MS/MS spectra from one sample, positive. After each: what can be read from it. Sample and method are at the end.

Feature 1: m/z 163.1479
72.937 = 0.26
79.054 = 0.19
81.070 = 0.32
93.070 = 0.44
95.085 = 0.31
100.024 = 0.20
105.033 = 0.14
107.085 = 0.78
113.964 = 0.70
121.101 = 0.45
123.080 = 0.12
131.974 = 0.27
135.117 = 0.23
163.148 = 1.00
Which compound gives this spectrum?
Composition C12H19+; not identified further. Confidence 0.99. tR 7.0 min.
Peak formulas, by exact mass: m/z 163.148 C12H19+ precursor; m/z 135.117 C10H15+ (loss of C2H4); m/z 121.101 C9H13+ (loss of C3H6); m/z 107.085 C8H11+ (loss of C4H8); m/z 95.085 C7H11+ (loss of C5H8); m/z 93.070 C7H9+ (loss of C5H10); m/z 81.070 C6H9+ (loss of C6H10); m/z 79.054 C6H7+ (loss of C6H12)

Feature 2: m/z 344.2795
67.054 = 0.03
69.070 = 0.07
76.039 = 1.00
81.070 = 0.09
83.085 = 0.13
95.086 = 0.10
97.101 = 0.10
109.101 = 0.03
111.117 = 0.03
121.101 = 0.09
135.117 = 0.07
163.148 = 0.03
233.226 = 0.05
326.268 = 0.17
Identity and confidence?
Composition C19H38NO4+; not identified further. Likely class: Carboxylic acids and derivatives. Confidence 1.00. tR 6.8 min.
Peak formulas, by exact mass: m/z 326.268 C19H36NO3+ (loss of H2O); m/z 233.226 C17H29+; m/z 135.117 C10H15+; m/z 121.101 C9H13+; m/z 97.101 C7H13+; m/z 95.086 C7H11+; m/z 83.085 C6H11+; m/z 81.070 C6H9+; m/z 76.039 C2H6NO2+; m/z 69.070 C5H9+

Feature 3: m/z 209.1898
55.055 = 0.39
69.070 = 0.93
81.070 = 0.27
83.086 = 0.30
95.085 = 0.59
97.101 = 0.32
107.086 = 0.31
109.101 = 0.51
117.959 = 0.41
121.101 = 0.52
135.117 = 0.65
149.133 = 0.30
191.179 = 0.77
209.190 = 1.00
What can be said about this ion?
Composition C14H25O+; not identified further. Likely class: Fatty Acyls. Confidence 1.00. tR 7.0 min.
Peak formulas, by exact mass: m/z 209.190 C14H25O+ precursor; m/z 191.179 C14H23+ (loss of H2O); m/z 149.133 C11H17+ (loss of C3H8O); m/z 135.117 C10H15+ (loss of C4H10O); m/z 121.101 C9H13+ (loss of C5H12O); m/z 109.101 C8H13+; m/z 107.086 C8H11+; m/z 97.101 C7H13+; m/z 95.085 C7H11+; m/z 83.086 C6H11+; m/z 81.070 C6H9+; m/z 69.070 C5H9+; m/z 55.055 C4H7+

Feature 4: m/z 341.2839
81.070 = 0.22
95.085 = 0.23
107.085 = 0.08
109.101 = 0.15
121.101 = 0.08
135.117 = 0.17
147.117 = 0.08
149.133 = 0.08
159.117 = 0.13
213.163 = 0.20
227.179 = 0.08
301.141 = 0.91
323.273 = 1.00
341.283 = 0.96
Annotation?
Composition C24H37O+; not identified further. Likely class: Steroids and steroid derivatives. Confidence 1.00. tR 6.8 min.
Peak formulas, by exact mass: m/z 341.283 C24H37O+ precursor; m/z 323.273 C24H35+ (loss of H2O); m/z 227.179 C17H23+; m/z 213.163 C16H21+; m/z 159.117 C12H15+; m/z 149.133 C11H17+; m/z 147.117 C11H15+; m/z 135.117 C10H15+; m/z 121.101 C9H13+; m/z 109.101 C8H13+; m/z 107.085 C8H11+; m/z 95.085 C7H11+; m/z 81.070 C6H9+
Structure candidates, most likely first: CC(CCC=O)C1CCC2C3CCC4CC(O)CCC4(C)C3=CCC12C as [M+H-H2O]+: 0.04; CC(=O)CCCC1CCC2C3CC=C4CC(O)CCC4(C)C3CCC12C as [M+H-H2O]+: 0.03; Lithocholic acid, CC(CCC(=O)O)C1CCC2C3CCC4CC(O)CCC4(C)C3CCC12C as [M+H-2H2O]+: 0.03; other: 0.90

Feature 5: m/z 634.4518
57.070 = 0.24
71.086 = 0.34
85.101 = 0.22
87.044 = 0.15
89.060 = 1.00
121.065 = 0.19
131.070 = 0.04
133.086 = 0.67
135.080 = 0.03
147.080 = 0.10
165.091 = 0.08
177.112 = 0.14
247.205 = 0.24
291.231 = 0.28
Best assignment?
Neutral formula C33H60O10 ([M+NH4]+); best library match Nonoxynol-9, SMILES CCCCCCCCCc1ccc(OCCOCCOCCOCCOCCOCCOCCOCCOCCO)cc1. Isomers are not excluded. tR 6.9 min.
Peak formulas, by exact mass: m/z 291.231 C19H31O2+ (piece *CCOCCOc1ccc(CCCCCCCCC)cc1); m/z 247.205 C17H27O+ (piece *CCOc1ccc(CCCCCCCCC)cc1); m/z 177.112 C8H17O4+ (piece *CCOCCOCCOCCO); m/z 165.091 C10H13O2+; m/z 147.080 C10H11O+; m/z 135.080 C9H11O+; m/z 133.086 C6H13O3+ (piece *CCOCCOCCO); m/z 131.070 C6H11O3+; m/z 121.065 C8H9O+; m/z 89.060 C4H9O2+ (piece *CCOCCO); m/z 87.044 C4H7O2+; m/z 85.101 C6H13+ (piece *CCCCCC); m/z 71.086 C5H11+ (piece *CCCCC); m/z 57.070 C4H9+ (piece *CCCC)

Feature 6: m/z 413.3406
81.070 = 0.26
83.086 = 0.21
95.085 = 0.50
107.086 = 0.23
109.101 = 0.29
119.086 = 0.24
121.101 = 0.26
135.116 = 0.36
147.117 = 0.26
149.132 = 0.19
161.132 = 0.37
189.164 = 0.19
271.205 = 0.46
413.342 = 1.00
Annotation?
Composition C28H45O2+; not identified further. Confidence 1.00. tR 7.0 min.
Peak formulas, by exact mass: m/z 413.342 C28H45O2+ precursor; m/z 271.205 C19H27O+; m/z 189.164 C14H21+; m/z 161.132 C12H17+; m/z 149.132 C11H17+; m/z 147.117 C11H15+; m/z 135.116 C10H15+; m/z 121.101 C9H13+; m/z 119.086 C9H11+; m/z 109.101 C8H13+; m/z 107.086 C8H11+; m/z 95.085 C7H11+; m/z 83.086 C6H11+; m/z 81.070 C6H9+

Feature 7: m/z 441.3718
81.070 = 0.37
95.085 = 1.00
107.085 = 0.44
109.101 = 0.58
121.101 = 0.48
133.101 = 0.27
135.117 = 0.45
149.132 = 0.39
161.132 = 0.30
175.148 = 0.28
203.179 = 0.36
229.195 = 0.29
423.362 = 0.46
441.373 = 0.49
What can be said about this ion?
Composition C30H49O2+; not identified further. Likely class: Prenol lipids. Confidence 1.00. tR 7.2 min.
Peak formulas, by exact mass: m/z 441.373 C30H49O2+ precursor; m/z 423.362 C30H47O+ (loss of H2O); m/z 229.195 C17H25+; m/z 203.179 C15H23+; m/z 175.148 C13H19+; m/z 161.132 C12H17+; m/z 149.132 C11H17+; m/z 135.117 C10H15+; m/z 133.101 C10H13+; m/z 121.101 C9H13+; m/z 109.101 C8H13+; m/z 107.085 C8H11+; m/z 95.085 C7H11+; m/z 81.070 C6H9+

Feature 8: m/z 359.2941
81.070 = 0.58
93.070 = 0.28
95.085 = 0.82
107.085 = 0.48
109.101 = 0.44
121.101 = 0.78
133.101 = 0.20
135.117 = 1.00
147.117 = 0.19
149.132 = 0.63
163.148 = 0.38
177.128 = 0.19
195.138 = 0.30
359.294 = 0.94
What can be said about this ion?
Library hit: Lithocholic acid; C24H40O3; [M+H-H2O]+; CC(CCC(=O)O)C1CCC2C3CCC4CC(O)CCC4(C)C3CCC12C. Regioisomers cannot be ruled out by MS2. tR 6.7 min.
Peak formulas, by exact mass: m/z 359.294 C24H39O2+ precursor; m/z 195.138 C12H19O2+; m/z 177.128 C12H17O+; m/z 163.148 C12H19+; m/z 149.132 C11H17+; m/z 147.117 C11H15+; m/z 135.117 C10H15+; m/z 133.101 C10H13+; m/z 121.101 C9H13+; m/z 109.101 C8H13+; m/z 107.085 C8H11+; m/z 95.085 C7H11+; m/z 93.070 C7H9+; m/z 81.070 C6H9+

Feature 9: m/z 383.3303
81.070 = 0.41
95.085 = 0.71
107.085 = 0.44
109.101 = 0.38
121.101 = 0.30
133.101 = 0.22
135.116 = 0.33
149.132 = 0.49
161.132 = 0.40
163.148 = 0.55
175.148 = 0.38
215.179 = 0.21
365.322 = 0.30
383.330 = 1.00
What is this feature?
Composition C27H43O+; not identified further. Confidence 1.00. tR 7.1 min.
Peak formulas, by exact mass: m/z 383.330 C27H43O+ precursor; m/z 215.179 C16H23+; m/z 175.148 C13H19+; m/z 163.148 C12H19+; m/z 161.132 C12H17+; m/z 149.132 C11H17+; m/z 135.116 C10H15+; m/z 133.101 C10H13+; m/z 121.101 C9H13+; m/z 109.101 C8H13+; m/z 107.085 C8H11+; m/z 95.085 C7H11+; m/z 81.070 C6H9+

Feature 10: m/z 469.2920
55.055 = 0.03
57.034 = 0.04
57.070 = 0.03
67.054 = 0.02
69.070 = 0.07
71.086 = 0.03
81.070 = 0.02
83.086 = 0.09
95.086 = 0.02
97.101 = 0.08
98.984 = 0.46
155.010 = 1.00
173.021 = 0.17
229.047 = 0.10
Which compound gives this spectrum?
[M+H]+ of LPG O-16:1, C22H45O8P. Confidence 0.93. tR 6.7 min.
Peak formulas, by exact mass: m/z 229.047 C6H14O7P+; m/z 173.021 C3H10O6P+; m/z 155.010 C3H8O5P+; m/z 98.984 H4O4P+; m/z 97.101 C7H13+; m/z 83.086 C6H11+; m/z 69.070 C5H9+

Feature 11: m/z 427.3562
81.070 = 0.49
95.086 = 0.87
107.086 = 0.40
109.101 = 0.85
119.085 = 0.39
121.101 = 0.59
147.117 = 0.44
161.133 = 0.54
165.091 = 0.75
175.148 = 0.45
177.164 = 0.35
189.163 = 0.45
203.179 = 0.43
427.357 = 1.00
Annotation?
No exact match. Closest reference: 24(S)-hydroxycholesterol, CC(C)C(O)CCC(C)C1CCC2C3CC=C4CC(O)CCC4(C)C3CCC12C ([M+H-H2O]+ 385.3465), shifted by +42.0106 (+C2H2O). That gives C29H47O2+. The formula is firmer than the structure. tR 7.1 min.
Peak formulas, by exact mass: m/z 427.357 C29H47O2+ precursor; m/z 203.179 C15H23+; m/z 189.163 C14H21+; m/z 177.164 C13H21+; m/z 175.148 C13H19+; m/z 161.133 C12H17+; m/z 147.117 C11H15+; m/z 121.101 C9H13+; m/z 119.085 C9H11+; m/z 109.101 C8H13+; m/z 107.086 C8H11+; m/z 95.086 C7H11+; m/z 81.070 C6H9+

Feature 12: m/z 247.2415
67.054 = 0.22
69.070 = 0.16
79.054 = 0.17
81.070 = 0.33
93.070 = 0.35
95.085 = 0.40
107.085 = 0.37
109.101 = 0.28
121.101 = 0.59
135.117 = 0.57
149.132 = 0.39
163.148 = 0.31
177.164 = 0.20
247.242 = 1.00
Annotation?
Composition C18H31+; not identified further. Confidence 1.00. tR 7.0 min.
Peak formulas, by exact mass: m/z 247.242 C18H31+ precursor; m/z 177.164 C13H21+ (loss of C5H10); m/z 163.148 C12H19+ (loss of C6H12); m/z 149.132 C11H17+ (loss of C7H14); m/z 135.117 C10H15+; m/z 121.101 C9H13+; m/z 109.101 C8H13+; m/z 107.085 C8H11+; m/z 95.085 C7H11+; m/z 93.070 C7H9+; m/z 81.070 C6H9+; m/z 79.054 C6H7+; m/z 69.070 C5H9+; m/z 67.054 C5H7+

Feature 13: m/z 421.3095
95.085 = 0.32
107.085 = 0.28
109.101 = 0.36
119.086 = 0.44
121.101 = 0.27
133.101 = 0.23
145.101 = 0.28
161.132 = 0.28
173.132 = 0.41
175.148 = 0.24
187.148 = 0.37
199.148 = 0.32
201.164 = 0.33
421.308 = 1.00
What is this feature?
Composition C29H41O2+; not identified further. Confidence 0.99. tR 7.1 min.
Peak formulas, by exact mass: m/z 421.308 C29H41O2+ precursor; m/z 201.164 C15H21+; m/z 199.148 C15H19+; m/z 187.148 C14H19+; m/z 175.148 C13H19+; m/z 173.132 C13H17+; m/z 161.132 C12H17+; m/z 145.101 C11H13+; m/z 133.101 C10H13+; m/z 121.101 C9H13+; m/z 119.086 C9H11+; m/z 109.101 C8H13+; m/z 107.085 C8H11+; m/z 95.085 C7H11+

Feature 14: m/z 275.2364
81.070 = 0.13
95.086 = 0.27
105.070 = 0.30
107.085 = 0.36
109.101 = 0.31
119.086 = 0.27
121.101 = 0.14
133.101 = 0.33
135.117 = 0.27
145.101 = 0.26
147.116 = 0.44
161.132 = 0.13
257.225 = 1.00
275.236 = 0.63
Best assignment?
Composition C19H31O+; not identified further. Confidence 1.00. tR 7.1 min.
Peak formulas, by exact mass: m/z 275.236 C19H31O+ precursor; m/z 257.225 C19H29+ (loss of H2O); m/z 161.132 C12H17+; m/z 147.116 C11H15+; m/z 145.101 C11H13+; m/z 135.117 C10H15+; m/z 133.101 C10H13+; m/z 121.101 C9H13+; m/z 119.086 C9H11+; m/z 109.101 C8H13+; m/z 107.085 C8H11+; m/z 105.070 C8H9+; m/z 95.086 C7H11+; m/z 81.070 C6H9+

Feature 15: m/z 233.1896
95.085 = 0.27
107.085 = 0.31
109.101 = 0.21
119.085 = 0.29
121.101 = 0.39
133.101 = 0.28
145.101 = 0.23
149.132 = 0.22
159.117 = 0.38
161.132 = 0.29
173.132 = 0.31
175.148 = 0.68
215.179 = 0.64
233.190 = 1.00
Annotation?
Composition C16H25O+; not identified further. Confidence 1.00. tR 7.1 min.
Peak formulas, by exact mass: m/z 233.190 C16H25O+ precursor; m/z 215.179 C16H23+ (loss of H2O); m/z 175.148 C13H19+ (loss of C3H6O); m/z 173.132 C13H17+ (loss of C3H8O); m/z 161.132 C12H17+ (loss of C4H8O); m/z 159.117 C12H15+ (loss of C4H10O); m/z 149.132 C11H17+ (loss of C5H8O); m/z 145.101 C11H13+ (loss of C5H12O); m/z 133.101 C10H13+; m/z 121.101 C9H13+; m/z 119.085 C9H11+; m/z 109.101 C8H13+; m/z 107.085 C8H11+; m/z 95.085 C7H11+

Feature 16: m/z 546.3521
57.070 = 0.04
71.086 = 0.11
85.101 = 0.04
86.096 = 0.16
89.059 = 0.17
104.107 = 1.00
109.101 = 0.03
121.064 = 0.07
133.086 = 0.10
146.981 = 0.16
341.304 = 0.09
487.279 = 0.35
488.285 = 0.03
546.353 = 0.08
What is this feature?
Lipid LPC 18:0 (C26H54NO7P, [M+Na]+), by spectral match. tR 6.9 min.
Peak formulas, by exact mass: m/z 546.353 C26H54NNaO7P+ precursor; m/z 487.279 C23H45NaO7P+ (loss of C3H9N); m/z 341.304 C21H41O3+; m/z 146.981 C2H5NaO4P+; m/z 121.064 C8H9O+; m/z 104.107 C5H14NO+; m/z 86.096 C5H12N+

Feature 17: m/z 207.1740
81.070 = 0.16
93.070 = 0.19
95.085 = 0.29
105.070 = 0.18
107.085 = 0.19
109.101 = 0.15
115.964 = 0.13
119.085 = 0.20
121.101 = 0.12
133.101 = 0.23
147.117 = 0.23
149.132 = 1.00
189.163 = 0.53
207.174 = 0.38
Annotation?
Composition C14H23O+; not identified further. Confidence 1.00. tR 7.1 min.
Peak formulas, by exact mass: m/z 207.174 C14H23O+ precursor; m/z 189.163 C14H21+ (loss of H2O); m/z 149.132 C11H17+ (loss of C3H6O); m/z 147.117 C11H15+ (loss of C3H8O); m/z 133.101 C10H13+ (loss of C4H10O); m/z 121.101 C9H13+ (loss of C5H10O); m/z 119.085 C9H11+ (loss of C5H12O); m/z 109.101 C8H13+ (loss of C6H10O); m/z 107.085 C8H11+; m/z 105.070 C8H9+; m/z 95.085 C7H11+; m/z 93.070 C7H9+; m/z 81.070 C6H9+
Structure candidates for C14H22O [M+H]+, most likely first: alpha-Irone, CC(=O)C=CC1C(C)=CCC(C)C1(C)C: 0.10; other: 0.90

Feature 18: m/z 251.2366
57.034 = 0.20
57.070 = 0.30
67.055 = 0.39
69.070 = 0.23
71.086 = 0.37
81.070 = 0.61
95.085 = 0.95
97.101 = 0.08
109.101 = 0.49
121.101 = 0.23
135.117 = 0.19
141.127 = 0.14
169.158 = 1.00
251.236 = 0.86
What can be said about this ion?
Composition C17H31O+; not identified further. Confidence 1.00. tR 6.9 min.
Peak formulas, by exact mass: m/z 251.236 C17H31O+ precursor; m/z 169.158 C11H21O+ (loss of C6H10); m/z 141.127 C9H17O+; m/z 135.117 C10H15+; m/z 121.101 C9H13+; m/z 109.101 C8H13+; m/z 97.101 C7H13+; m/z 95.085 C7H11+; m/z 81.070 C6H9+; m/z 71.086 C5H11+; m/z 69.070 C5H9+; m/z 67.055 C5H7+; m/z 57.070 C4H9+; m/z 57.034 C3H5O+

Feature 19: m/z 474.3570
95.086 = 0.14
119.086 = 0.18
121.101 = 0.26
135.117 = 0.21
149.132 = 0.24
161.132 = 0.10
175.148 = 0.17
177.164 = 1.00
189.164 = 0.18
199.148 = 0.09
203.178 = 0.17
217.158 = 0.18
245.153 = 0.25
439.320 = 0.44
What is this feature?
Composition C29H48NO4+; not identified further. Confidence 1.00. tR 7.0 min.
Peak formulas, by exact mass: m/z 439.320 C29H43O3+ (loss of H2O + NH3); m/z 245.153 C16H21O2+; m/z 217.158 C15H21O+; m/z 203.178 C15H23+; m/z 199.148 C15H19+; m/z 189.164 C14H21+; m/z 177.164 C13H21+; m/z 175.148 C13H19+; m/z 161.132 C12H17+; m/z 149.132 C11H17+; m/z 135.117 C10H15+; m/z 121.101 C9H13+; m/z 119.086 C9H11+; m/z 95.086 C7H11+

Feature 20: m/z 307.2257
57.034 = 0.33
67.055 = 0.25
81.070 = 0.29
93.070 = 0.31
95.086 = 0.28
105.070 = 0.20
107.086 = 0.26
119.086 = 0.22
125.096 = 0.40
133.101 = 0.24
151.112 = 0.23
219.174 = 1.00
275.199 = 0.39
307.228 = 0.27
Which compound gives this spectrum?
Composition C19H31O3+; not identified further. Confidence 1.00. tR 7.2 min.
Peak formulas, by exact mass: m/z 307.228 C19H31O3+ precursor; m/z 275.199 C18H27O2+ (loss of CH4O); m/z 219.174 C15H23O+ (loss of C4H8O2); m/z 151.112 C10H15O+; m/z 133.101 C10H13+; m/z 125.096 C8H13O+; m/z 119.086 C9H11+; m/z 107.086 C8H11+; m/z 105.070 C8H9+; m/z 95.086 C7H11+; m/z 93.070 C7H9+; m/z 81.070 C6H9+; m/z 67.055 C5H7+; m/z 57.034 C3H5O+

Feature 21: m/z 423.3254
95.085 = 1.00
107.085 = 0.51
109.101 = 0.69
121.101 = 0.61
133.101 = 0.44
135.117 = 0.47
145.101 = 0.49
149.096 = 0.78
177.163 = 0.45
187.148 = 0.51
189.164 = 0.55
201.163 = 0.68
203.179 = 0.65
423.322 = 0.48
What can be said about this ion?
Composition C29H43O2+; not identified further. Confidence 1.00. tR 6.6 min.
Peak formulas, by exact mass: m/z 423.322 C29H43O2+ precursor; m/z 203.179 C15H23+; m/z 201.163 C15H21+; m/z 189.164 C14H21+; m/z 187.148 C14H19+; m/z 177.163 C13H21+; m/z 149.096 C10H13O+; m/z 145.101 C11H13+; m/z 135.117 C10H15+; m/z 133.101 C10H13+; m/z 121.101 C9H13+; m/z 109.101 C8H13+; m/z 107.085 C8H11+; m/z 95.085 C7H11+

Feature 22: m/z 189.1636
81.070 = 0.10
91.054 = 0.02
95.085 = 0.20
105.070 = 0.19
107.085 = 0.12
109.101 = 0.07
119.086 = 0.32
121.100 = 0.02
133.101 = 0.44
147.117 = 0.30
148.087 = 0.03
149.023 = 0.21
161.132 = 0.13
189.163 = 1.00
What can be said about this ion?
Composition C14H21+; not identified further. Confidence 1.00. tR 6.9 min.
Peak formulas, by exact mass: m/z 189.163 C14H21+ precursor; m/z 161.132 C12H17+ (loss of C2H4); m/z 147.117 C11H15+ (loss of C3H6); m/z 133.101 C10H13+ (loss of C4H8); m/z 121.100 C9H13+ (loss of C5H8); m/z 119.086 C9H11+ (loss of C5H10); m/z 109.101 C8H13+ (loss of C6H8); m/z 107.085 C8H11+ (loss of C6H10); m/z 105.070 C8H9+ (loss of C6H12); m/z 95.085 C7H11+ (loss of C7H10); m/z 91.054 C7H7+ (loss of C7H14); m/z 81.070 C6H9+
Structure candidates for C14H22O [M+H-H2O]+, most likely first: C=C(C)C1CCC2(C)CCC(O)C=C2C1: 0.09; CC1(O)CCC2C=CCC3C(C21)C3(C)C (in silico): 0.03; CC1=CC2(C=CC(C)O2)C(C(C)C)CC1: 0.03; other: 0.85

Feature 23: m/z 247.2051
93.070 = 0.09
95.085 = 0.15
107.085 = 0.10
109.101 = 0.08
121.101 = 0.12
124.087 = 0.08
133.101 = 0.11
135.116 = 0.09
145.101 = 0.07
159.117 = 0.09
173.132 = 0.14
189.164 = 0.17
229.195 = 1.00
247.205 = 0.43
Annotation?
Composition C17H27O+; not identified further. Confidence 1.00. tR 7.1 min.
Peak formulas, by exact mass: m/z 247.205 C17H27O+ precursor; m/z 229.195 C17H25+ (loss of H2O); m/z 189.164 C14H21+ (loss of C3H6O); m/z 173.132 C13H17+ (loss of C4H10O); m/z 159.117 C12H15+ (loss of C5H12O); m/z 145.101 C11H13+; m/z 135.116 C10H15+; m/z 133.101 C10H13+; m/z 121.101 C9H13+; m/z 109.101 C8H13+; m/z 107.085 C8H11+; m/z 95.085 C7H11+; m/z 93.070 C7H9+
Structure candidates for C17H26O [M+H]+, most likely first: CC(=O)CC1(C)C2CC3(CC=C2C)C(C)CCC13: 0.13; CCC=CCC=CCC=CCC=CCCC(C)=O (in silico): 0.03; other: 0.84

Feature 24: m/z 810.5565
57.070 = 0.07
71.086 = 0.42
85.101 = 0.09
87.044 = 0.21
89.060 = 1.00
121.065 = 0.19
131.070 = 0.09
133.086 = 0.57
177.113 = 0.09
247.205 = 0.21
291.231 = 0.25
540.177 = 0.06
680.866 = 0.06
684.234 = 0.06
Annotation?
Ion C41H80NO14+, likely [M+NH4]+ of C41H76O14; structure open. Likely class: Phenol ethers. Confidence 0.93. tR 6.8 min.
Peak formulas, by exact mass: m/z 291.231 C19H31O2+; m/z 247.205 C17H27O+; m/z 177.113 C8H17O4+; m/z 133.086 C6H13O3+; m/z 131.070 C6H11O3+; m/z 121.065 C8H9O+; m/z 89.060 C4H9O2+; m/z 87.044 C4H7O2+; m/z 85.101 C6H13+; m/z 71.086 C5H11+; m/z 57.070 C4H9+
Structure candidates for C41H76O14 [M+NH4]+, most likely first: CCCCCCCCCc1ccc(OCCOCCOCCOCCOCCOCCOCCOCCOCCOCCOCCOCCOCCO)cc1: 0.46; CCCCCCC(C)(C)c1ccc(OCCOCCOCCOCCOCCOCCOCCOCCOCCOCCOCCOCCOCCO)cc1: 0.07; CCC(C)CCC(CC)c1ccc(OCCOCCOCCOCCOCCOCCOCCOCCOCCOCCOCCOCCOCCO)cc1: 0.05; CCCCCC(C)(CC)c1ccc(OCCOCCOCCOCCOCCOCCOCCOCCOCCOCCOCCOCCOCCO)cc1: 0.04; other: 0.38

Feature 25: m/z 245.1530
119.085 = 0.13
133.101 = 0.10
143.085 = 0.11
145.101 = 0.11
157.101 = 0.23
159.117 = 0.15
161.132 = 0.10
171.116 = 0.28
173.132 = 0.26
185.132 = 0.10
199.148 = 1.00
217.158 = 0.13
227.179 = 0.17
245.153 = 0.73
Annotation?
Composition C16H21O2+; not identified further. Confidence 0.99. tR 7.0 min.
Peak formulas, by exact mass: m/z 245.153 C16H21O2+ precursor; m/z 217.158 C15H21O+ (loss of CO); m/z 199.148 C15H19+ (loss of CH2O2); m/z 185.132 C14H17+ (loss of C2H4O2); m/z 173.132 C13H17+ (loss of C3H4O2); m/z 171.116 C13H15+ (loss of C3H6O2); m/z 161.132 C12H17+ (loss of C4H4O2); m/z 159.117 C12H15+ (loss of C4H6O2); m/z 157.101 C12H13+ (loss of C4H8O2); m/z 145.101 C11H13+; m/z 143.085 C11H11+; m/z 133.101 C10H13+; m/z 119.085 C9H11+

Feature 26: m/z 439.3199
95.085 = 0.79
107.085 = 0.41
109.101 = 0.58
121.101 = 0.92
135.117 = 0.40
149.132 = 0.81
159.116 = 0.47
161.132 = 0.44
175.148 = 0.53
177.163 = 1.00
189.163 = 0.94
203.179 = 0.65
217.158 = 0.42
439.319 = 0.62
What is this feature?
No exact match. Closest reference: a known compound, CC(=CCCC(C)C1CCC2(C)C3=CCC4C(C)(C)C(=O)CCC4(C)C3CCC12C)C(=O)O ([M+H-H2O]+ 437.3414), shifted by +1.9793 (+O -CH2). Ion formula C29H43O3+. The link is tentative. tR 7.1 min.
Peak formulas, by exact mass: m/z 439.319 C29H43O3+ precursor; m/z 217.158 C15H21O+; m/z 203.179 C15H23+; m/z 189.163 C14H21+; m/z 175.148 C13H19+; m/z 161.132 C12H17+; m/z 159.116 C12H15+; m/z 149.132 C11H17+; m/z 135.117 C10H15+; m/z 121.101 C9H13+; m/z 109.101 C8H13+; m/z 107.085 C8H11+; m/z 95.085 C7H11+

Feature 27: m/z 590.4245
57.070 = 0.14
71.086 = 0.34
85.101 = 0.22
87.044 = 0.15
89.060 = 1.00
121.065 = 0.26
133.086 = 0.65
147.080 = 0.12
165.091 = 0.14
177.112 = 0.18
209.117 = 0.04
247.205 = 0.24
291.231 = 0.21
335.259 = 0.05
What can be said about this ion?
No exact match. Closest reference: Nonoxynol-9, CCCCCCCCCc1ccc(OCCOCCOCCOCCOCCOCCOCCOCCOCCO)cc1 ([M+NH4]+ 634.4525), shifted by -44.0262 (-C2H4O). Ion C31H60NO9+, neutral C31H56O9. Treat the relationship as a lead only. tR 6.9 min.
Peak formulas, by exact mass: m/z 291.231 C19H31O2+; m/z 247.205 C17H27O+; m/z 209.117 C12H17O3+; m/z 165.091 C10H13O2+; m/z 147.080 C10H11O+; m/z 121.065 C8H9O+; m/z 87.044 C4H7O2+; m/z 85.101 C6H13+; m/z 71.086 C5H11+; m/z 57.070 C4H9+

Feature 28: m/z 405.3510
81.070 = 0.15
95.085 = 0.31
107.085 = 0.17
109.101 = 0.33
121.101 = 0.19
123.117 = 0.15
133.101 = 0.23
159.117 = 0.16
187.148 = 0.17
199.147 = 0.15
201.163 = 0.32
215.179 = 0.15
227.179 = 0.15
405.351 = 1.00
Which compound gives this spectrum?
Composition C30H45+; not identified further. Confidence 0.98. tR 7.1 min.
Peak formulas, by exact mass: m/z 405.351 C30H45+ precursor; m/z 227.179 C17H23+; m/z 215.179 C16H23+; m/z 201.163 C15H21+; m/z 199.147 C15H19+; m/z 187.148 C14H19+; m/z 159.117 C12H15+; m/z 133.101 C10H13+; m/z 123.117 C9H15+; m/z 121.101 C9H13+; m/z 109.101 C8H13+; m/z 107.085 C8H11+; m/z 95.085 C7H11+; m/z 81.070 C6H9+

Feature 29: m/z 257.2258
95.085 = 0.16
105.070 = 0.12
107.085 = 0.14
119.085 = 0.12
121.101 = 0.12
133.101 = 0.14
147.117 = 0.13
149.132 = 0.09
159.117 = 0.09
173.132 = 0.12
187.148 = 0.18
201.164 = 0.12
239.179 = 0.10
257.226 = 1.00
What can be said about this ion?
Composition C19H29+; not identified further. Confidence 1.00. tR 7.1 min.
Peak formulas, by exact mass: m/z 257.226 C19H29+ precursor; m/z 201.164 C15H21+ (loss of C4H8); m/z 187.148 C14H19+ (loss of C5H10); m/z 173.132 C13H17+ (loss of C6H12); m/z 159.117 C12H15+ (loss of C7H14); m/z 149.132 C11H17+; m/z 147.117 C11H15+; m/z 133.101 C10H13+; m/z 121.101 C9H13+; m/z 119.085 C9H11+; m/z 107.085 C8H11+; m/z 105.070 C8H9+; m/z 95.085 C7H11+

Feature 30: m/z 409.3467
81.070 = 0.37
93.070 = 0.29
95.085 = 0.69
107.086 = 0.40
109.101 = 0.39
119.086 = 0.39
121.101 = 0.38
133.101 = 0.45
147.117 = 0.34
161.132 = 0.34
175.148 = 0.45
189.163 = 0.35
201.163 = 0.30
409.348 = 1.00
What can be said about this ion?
Composition C29H45O+; not identified further. Confidence 1.00. tR 6.7 min.
Peak formulas, by exact mass: m/z 409.348 C29H45O+ precursor; m/z 201.163 C15H21+; m/z 189.163 C14H21+; m/z 175.148 C13H19+; m/z 161.132 C12H17+; m/z 147.117 C11H15+; m/z 133.101 C10H13+; m/z 121.101 C9H13+; m/z 119.086 C9H11+; m/z 109.101 C8H13+; m/z 107.086 C8H11+; m/z 95.085 C7H11+; m/z 93.070 C7H9+; m/z 81.070 C6H9+

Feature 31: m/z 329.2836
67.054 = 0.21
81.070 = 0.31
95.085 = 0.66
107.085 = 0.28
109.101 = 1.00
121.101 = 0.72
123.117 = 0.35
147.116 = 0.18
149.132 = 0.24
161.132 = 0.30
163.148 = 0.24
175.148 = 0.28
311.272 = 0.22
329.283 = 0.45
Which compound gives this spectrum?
Composition C23H37O+; not identified further. Confidence 0.92. tR 7.1 min.
Peak formulas, by exact mass: m/z 329.283 C23H37O+ precursor; m/z 311.272 C23H35+ (loss of H2O); m/z 175.148 C13H19+; m/z 163.148 C12H19+; m/z 161.132 C12H17+; m/z 149.132 C11H17+; m/z 147.116 C11H15+; m/z 123.117 C9H15+; m/z 121.101 C9H13+; m/z 109.101 C8H13+; m/z 107.085 C8H11+; m/z 95.085 C7H11+; m/z 81.070 C6H9+; m/z 67.054 C5H7+

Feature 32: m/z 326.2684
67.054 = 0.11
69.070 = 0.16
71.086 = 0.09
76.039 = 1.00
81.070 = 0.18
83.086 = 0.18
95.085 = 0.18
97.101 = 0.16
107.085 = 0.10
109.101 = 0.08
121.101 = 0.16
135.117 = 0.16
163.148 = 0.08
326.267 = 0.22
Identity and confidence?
Composition C19H36NO3+; not identified further. Confidence 1.00. tR 6.8 min.
Peak formulas, by exact mass: m/z 326.267 C19H36NO3+ precursor; m/z 163.148 C12H19+; m/z 135.117 C10H15+; m/z 121.101 C9H13+; m/z 109.101 C8H13+; m/z 107.085 C8H11+; m/z 97.101 C7H13+; m/z 95.085 C7H11+; m/z 83.086 C6H11+; m/z 81.070 C6H9+; m/z 76.039 C2H6NO2+; m/z 71.086 C5H11+; m/z 69.070 C5H9+; m/z 67.054 C5H7+

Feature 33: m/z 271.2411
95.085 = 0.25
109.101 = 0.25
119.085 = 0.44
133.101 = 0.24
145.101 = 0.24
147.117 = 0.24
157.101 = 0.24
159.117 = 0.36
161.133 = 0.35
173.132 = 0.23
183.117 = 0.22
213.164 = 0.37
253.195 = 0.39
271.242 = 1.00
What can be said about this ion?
Composition C20H31+; not identified further. Confidence 1.00. tR 7.1 min.
Peak formulas, by exact mass: m/z 271.242 C20H31+ precursor; m/z 213.164 C16H21+ (loss of C4H10); m/z 173.132 C13H17+ (loss of C7H14); m/z 161.133 C12H17+; m/z 159.117 C12H15+; m/z 157.101 C12H13+; m/z 147.117 C11H15+; m/z 145.101 C11H13+; m/z 133.101 C10H13+; m/z 119.085 C9H11+; m/z 109.101 C8H13+; m/z 95.085 C7H11+

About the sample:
Sample origin: Mus musculus
MS platform: Q Exactive
Extract: methanol-water (1:1)
Sleep: sleep deprivation
Strain: C57BL/6N
Material: stool
Treatment: BBS (control)
Latitude and longitude as deposited: 42.06 N, 87.67 W
Time: necropsy
Method: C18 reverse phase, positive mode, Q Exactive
Study: ONR Primary - Stool
Accession: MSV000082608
